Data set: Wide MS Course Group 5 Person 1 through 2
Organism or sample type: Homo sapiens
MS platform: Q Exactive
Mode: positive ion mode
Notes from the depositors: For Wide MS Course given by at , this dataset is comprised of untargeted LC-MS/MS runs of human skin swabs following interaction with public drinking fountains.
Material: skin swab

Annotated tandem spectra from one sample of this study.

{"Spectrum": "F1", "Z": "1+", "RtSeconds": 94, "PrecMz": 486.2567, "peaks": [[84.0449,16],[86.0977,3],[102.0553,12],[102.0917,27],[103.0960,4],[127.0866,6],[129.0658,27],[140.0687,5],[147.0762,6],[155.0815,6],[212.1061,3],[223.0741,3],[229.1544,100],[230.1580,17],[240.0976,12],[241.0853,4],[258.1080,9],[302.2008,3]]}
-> C21H36N5O8+; most likely C21H35N5O8 as [M+H]+. No structure assigned. (p = 0.94).
Peak assignments: m/z 84.0449 C4H6NO+; m/z 102.0553 C4H8NO2+; m/z 102.0917 C5H12NO+; m/z 127.0866 C6H11N2O+; m/z 129.0658 C5H9N2O2+; m/z 147.0762 C5H11N2O3+; m/z 155.0815 C7H11N2O2+; m/z 229.1544 C11H21N2O3+; m/z 240.0976 C10H14N3O4+; m/z 258.1080 C10H16N3O5+
Chance of each structure for C21H35N5O8 [M+H]+: CCC(C)C(NC(=O)C1CCCN1C(=O)C(CCC(N)=O)NC(=O)C(N)CCC(=O)O)C(=O)O (in silico) 0.05; CC(C)CC(NC(=O)C1CCCN1C(=O)C(CCC(N)=O)NC(=O)C(N)CCC(=O)O)C(=O)O (in silico) 0.05; something else 0.90

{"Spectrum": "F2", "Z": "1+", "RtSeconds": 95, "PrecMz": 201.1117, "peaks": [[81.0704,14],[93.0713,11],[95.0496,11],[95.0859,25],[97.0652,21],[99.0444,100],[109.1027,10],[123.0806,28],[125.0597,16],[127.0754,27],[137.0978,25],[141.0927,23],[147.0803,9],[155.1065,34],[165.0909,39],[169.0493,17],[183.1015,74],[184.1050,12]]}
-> Composition C10H17O4+; not identified further. (p = 1.00).
Peak assignments: m/z 81.0704 C6H9+; m/z 95.0496 C6H7O+; m/z 95.0859 C7H11+; m/z 97.0652 C6H9O+; m/z 99.0444 C5H7O2+; m/z 125.0597 C7H9O2+ (loss of C3H8O2); m/z 127.0754 C7H11O2+ (loss of C3H6O2); m/z 147.0803 C10H11O+ (loss of 3 H2O); m/z 155.1065 C9H15O2+ (loss of CH2O2); m/z 165.0909 C10H13O2+ (loss of 2 H2O); m/z 183.1015 C10H15O3+ (loss of H2O)

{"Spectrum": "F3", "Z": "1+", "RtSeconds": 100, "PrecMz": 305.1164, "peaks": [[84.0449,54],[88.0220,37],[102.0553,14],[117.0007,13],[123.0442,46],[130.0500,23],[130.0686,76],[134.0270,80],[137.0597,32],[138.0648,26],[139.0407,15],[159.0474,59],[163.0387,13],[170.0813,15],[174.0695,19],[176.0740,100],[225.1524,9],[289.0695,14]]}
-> C12H21N2O5S+; most likely C12H20N2O5S as [M+H]+. No structure assigned. (p = 0.96).
Peak assignments: m/z 84.0449 C4H6NO+; m/z 88.0220 C3H6NS+; m/z 102.0553 C4H8NO2+; m/z 117.0007 C4H5O2S+; m/z 123.0442 C7H7O2+; m/z 130.0500 C5H8NO3+; m/z 130.0686 C6H12NS+; m/z 134.0270 C4H8NO2S+; m/z 137.0597 C8H9O2+; m/z 159.0474 C7H11O2S+; m/z 163.0387 C9H7O3+; m/z 170.0813 C8H12NO3+; m/z 176.0740 C7H14NO2S+
Chance of each structure for C12H20N2O5S [M+H]+: C=CCSCCC(NC(=O)CCC(N)C(=O)O)C(=O)O (in silico) 0.23; CCC=CSCC(NC(=O)CCC(N)C(=O)O)C(=O)O 0.04; something else 0.73

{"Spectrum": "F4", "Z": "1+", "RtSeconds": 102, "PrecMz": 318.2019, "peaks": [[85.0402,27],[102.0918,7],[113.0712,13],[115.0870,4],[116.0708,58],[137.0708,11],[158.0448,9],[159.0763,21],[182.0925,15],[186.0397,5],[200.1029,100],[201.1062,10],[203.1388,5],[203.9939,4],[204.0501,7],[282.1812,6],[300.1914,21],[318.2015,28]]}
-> Best ion formula, uncertain: C14H28N3O5+. (p = 0.61).
Peak assignments: m/z 85.0402 C3H5N2O+; m/z 102.0918 C5H12NO+; m/z 113.0712 C5H9N2O+; m/z 115.0870 C5H11N2O+; m/z 116.0708 C5H10NO2+; m/z 137.0708 C7H9N2O+; m/z 158.0448 C6H8NO4+; m/z 159.0763 C6H11N2O3+; m/z 200.1029 C8H14N3O3+; m/z 203.1388 C9H19N2O3+; m/z 282.1812 C14H24N3O3+ (loss of 2 H2O); m/z 300.1914 C14H26N3O4+ (loss of H2O); m/z 318.2015 C14H28N3O5+ precursor

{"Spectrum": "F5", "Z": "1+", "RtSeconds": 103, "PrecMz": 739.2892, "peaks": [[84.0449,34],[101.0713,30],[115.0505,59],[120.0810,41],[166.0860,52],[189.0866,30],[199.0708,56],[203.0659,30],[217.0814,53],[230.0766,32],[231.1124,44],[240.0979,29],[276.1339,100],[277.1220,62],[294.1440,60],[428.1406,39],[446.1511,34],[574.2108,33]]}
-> C30H43N8O14+; most likely C30H42N8O14 as [M+H]+. No structure assigned. (p = 0.95).
Peak assignments: m/z 84.0449 C4H6NO+; m/z 101.0713 C4H9N2O+; m/z 115.0505 C4H7N2O2+; m/z 120.0810 C8H10N+; m/z 166.0860 C9H12NO2+; m/z 189.0866 C7H13N2O4+; m/z 199.0708 C8H11N2O4+; m/z 203.0659 C7H11N2O5+; m/z 217.0814 C8H13N2O5+; m/z 230.0766 C8H12N3O5+; m/z 231.1124 C13H15N2O2+; m/z 240.0979 C10H14N3O4+; m/z 276.1339 C14H18N3O3+

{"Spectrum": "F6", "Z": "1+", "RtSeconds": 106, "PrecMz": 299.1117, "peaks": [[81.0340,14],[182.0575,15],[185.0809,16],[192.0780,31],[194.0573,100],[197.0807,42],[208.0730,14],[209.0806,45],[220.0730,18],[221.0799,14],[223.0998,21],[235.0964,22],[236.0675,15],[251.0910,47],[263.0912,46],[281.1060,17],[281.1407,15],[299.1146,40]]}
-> Composition C14H19O7+; not identified further. (p = 0.98).
Peak assignments: m/z 81.0340 C5H5O+; m/z 182.0575 C9H10O4+•; m/z 185.0809 C9H13O4+; m/z 192.0780 C11H12O3+•; m/z 194.0573 C10H10O4+•; m/z 197.0807 C10H13O4+; m/z 208.0730 C11H12O4+•; m/z 209.0806 C11H13O4+ (loss of C3H6O3); m/z 220.0730 C12H12O4+•; m/z 235.0964 C13H15O4+ (loss of CH2O2 + H2O); m/z 236.0675 C12H12O5+•; m/z 251.0910 C13H15O5+ (loss of CH4O2); m/z 263.0912 C14H15O5+ (loss of 2 H2O); m/z 299.1146 C14H19O7+ precursor

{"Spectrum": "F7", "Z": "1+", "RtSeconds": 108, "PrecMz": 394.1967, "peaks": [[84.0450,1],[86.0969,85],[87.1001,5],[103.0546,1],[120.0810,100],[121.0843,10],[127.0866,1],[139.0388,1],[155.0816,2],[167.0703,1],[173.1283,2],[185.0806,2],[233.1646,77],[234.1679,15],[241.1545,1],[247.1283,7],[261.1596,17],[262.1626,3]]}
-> C19H28N3O6+; most likely C19H27N3O6 as [M+H]+. No structure assigned. (p = 0.98).
Peak assignments: m/z 86.0969 C5H12N+; m/z 120.0810 C8H10N+; m/z 233.1646 C14H21N2O+; m/z 247.1283 C10H19N2O5+; m/z 261.1596 C15H21N2O2+
Chance of each structure for C19H27N3O6 [M+H]+: Ile-Phe-Asp, CCC(C)C(N)C(=O)NC(Cc1ccccc1)C(=O)NC(CC(=O)O)C(=O)O 0.51; Leu-Phe-Asp, CC(C)CC(N)C(=O)NC(Cc1ccccc1)C(=O)NC(CC(=O)O)C(=O)O 0.09; something else 0.40

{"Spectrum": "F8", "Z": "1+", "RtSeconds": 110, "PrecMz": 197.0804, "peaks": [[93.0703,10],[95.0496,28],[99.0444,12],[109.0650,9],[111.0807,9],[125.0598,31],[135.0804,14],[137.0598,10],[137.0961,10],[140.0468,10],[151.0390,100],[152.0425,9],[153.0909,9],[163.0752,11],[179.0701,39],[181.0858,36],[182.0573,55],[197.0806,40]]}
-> Composition C10H13O4+; not identified further. (p = 1.00).
Peak assignments: m/z 93.0703 C7H9+; m/z 95.0496 C6H7O+; m/z 99.0444 C5H7O2+ (loss of C5H6O2); m/z 109.0650 C7H9O+ (loss of C3H4O3); m/z 111.0807 C7H11O+ (loss of C3H2O3); m/z 125.0598 C7H9O2+ (loss of C3H4O2); m/z 137.0598 C8H9O2+ (loss of C2H4O2); m/z 140.0468 C7H8O3+•; m/z 151.0390 C8H7O3+ (loss of C2H6O); m/z 153.0909 C9H13O2+ (loss of CO2); m/z 179.0701 C10H11O3+ (loss of H2O); m/z 182.0573 C9H10O4+•; m/z 197.0806 C10H13O4+ precursor

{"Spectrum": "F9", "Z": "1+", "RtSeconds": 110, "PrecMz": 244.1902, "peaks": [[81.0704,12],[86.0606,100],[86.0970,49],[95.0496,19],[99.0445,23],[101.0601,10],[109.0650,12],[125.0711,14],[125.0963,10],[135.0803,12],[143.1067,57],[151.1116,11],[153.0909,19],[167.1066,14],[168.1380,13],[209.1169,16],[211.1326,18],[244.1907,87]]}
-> C13H26NO3+; most likely C13H25NO3 as [M+H]+. No structure assigned. Class: Carboxylic acids and derivatives. (p = 0.88).
Peak assignments: m/z 81.0704 C6H9+; m/z 86.0606 C4H8NO+; m/z 86.0970 C5H12N+; m/z 95.0496 C6H7O+; m/z 99.0445 C5H7O2+; m/z 101.0601 C5H9O2+; m/z 109.0650 C7H9O+; m/z 143.1067 C8H15O2+; m/z 151.1116 C10H15O+ (loss of C3H11NO2); m/z 167.1066 C10H15O2+ (loss of C3H11NO); m/z 168.1380 C10H18NO+ (loss of C3H8O2); m/z 244.1907 C13H26NO3+ precursor

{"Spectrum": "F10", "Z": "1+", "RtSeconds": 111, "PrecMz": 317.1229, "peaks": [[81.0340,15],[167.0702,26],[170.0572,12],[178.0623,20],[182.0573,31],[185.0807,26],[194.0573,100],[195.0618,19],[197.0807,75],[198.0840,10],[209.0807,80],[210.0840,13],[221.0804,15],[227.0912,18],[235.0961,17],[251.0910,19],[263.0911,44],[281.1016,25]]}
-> C14H21O8+; most likely C14H20O8 as [M+H]+. No structure assigned. (p = 0.97).
Peak assignments: m/z 81.0340 C5H5O+; m/z 167.0702 C9H11O3+; m/z 170.0572 C8H10O4+•; m/z 178.0623 C10H10O3+•; m/z 182.0573 C9H10O4+•; m/z 185.0807 C9H13O4+; m/z 194.0573 C10H10O4+•; m/z 197.0807 C10H13O4+; m/z 209.0807 C11H13O4+; m/z 221.0804 C12H13O4+ (loss of C2H8O4); m/z 227.0912 C11H15O5+ (loss of C3H6O3); m/z 235.0961 C13H15O4+ (loss of CH6O4); m/z 251.0910 C13H15O5+ (loss of CH6O3); m/z 263.0911 C14H15O5+ (loss of 3 H2O); m/z 281.1016 C14H17O6+ (loss of 2 H2O)

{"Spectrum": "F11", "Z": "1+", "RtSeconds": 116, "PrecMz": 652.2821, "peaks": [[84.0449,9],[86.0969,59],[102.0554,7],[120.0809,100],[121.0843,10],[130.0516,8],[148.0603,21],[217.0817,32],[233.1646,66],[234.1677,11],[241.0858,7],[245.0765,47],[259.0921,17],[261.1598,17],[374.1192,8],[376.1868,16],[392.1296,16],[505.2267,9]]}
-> C29H42N5O12+; most likely C29H41N5O12 as [M+H]+. No structure assigned. (p = 0.97).
Peak assignments: m/z 84.0449 C4H6NO+; m/z 86.0969 C5H12N+; m/z 102.0554 C4H8NO2+; m/z 120.0809 C8H10N+; m/z 148.0603 C5H10NO4+; m/z 217.0817 C8H13N2O5+; m/z 233.1646 C14H21N2O+; m/z 241.0858 C15H13O3+; m/z 245.0765 C9H13N2O6+; m/z 259.0921 C10H15N2O6+; m/z 261.1598 C15H21N2O2+; m/z 374.1192 C14H20N3O9+; m/z 376.1868 C19H26N3O5+; m/z 392.1296 C14H22N3O10+
Chance of each structure for C29H41N5O12 [M+H]+: CCC(C)C(NC(=O)C(N)Cc1ccccc1)C(=O)NC(CC(=O)O)C(=O)NC(CCC(=O)O)C(=O)NC(CCC(=O)O)C(=O)O (in silico) 0.15; CC(C)CC(NC(=O)C(N)Cc1ccccc1)C(=O)NC(CC(=O)O)C(=O)NC(CCC(=O)O)C(=O)NC(CCC(=O)O)C(=O)O (in silico) 0.06; something else 0.79

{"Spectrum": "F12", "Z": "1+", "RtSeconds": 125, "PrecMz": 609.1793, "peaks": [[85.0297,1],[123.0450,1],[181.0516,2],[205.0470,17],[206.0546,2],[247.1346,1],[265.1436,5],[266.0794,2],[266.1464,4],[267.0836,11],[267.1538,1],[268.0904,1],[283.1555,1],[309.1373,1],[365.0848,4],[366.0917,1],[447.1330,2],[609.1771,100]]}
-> C26H34NaO15+; most likely C26H34O15 as [M+Na]+. No structure assigned. (p = 0.97).
Peak assignments: m/z 123.0450 C7H7O2+; m/z 205.0470 C9H10NaO4+; m/z 206.0546 C9H11NaO4+•; m/z 265.1436 C15H21O4+; m/z 266.0794 C13H14O6+•; m/z 267.0836 C11H16NaO6+; m/z 283.1555 C15H23O5+; m/z 365.0848 C15H18NaO9+; m/z 609.1771 C26H34NaO15+ precursor
Chance of each structure for C26H34O15 [M+Na]+: COc1cc(C(=O)OCC2OC(OC(CO)C(O)c3cc(OC)c(O)c(OC)c3)C(O)C(O)C2O)cc(OC)c1O 0.31; COc1cc(C(=O)OCC2OC(Oc3c(OC)cc(C(O)C(O)CO)cc3OC)C(O)C(O)C2O)cc(OC)c1O (in silico) 0.11; something else 0.58
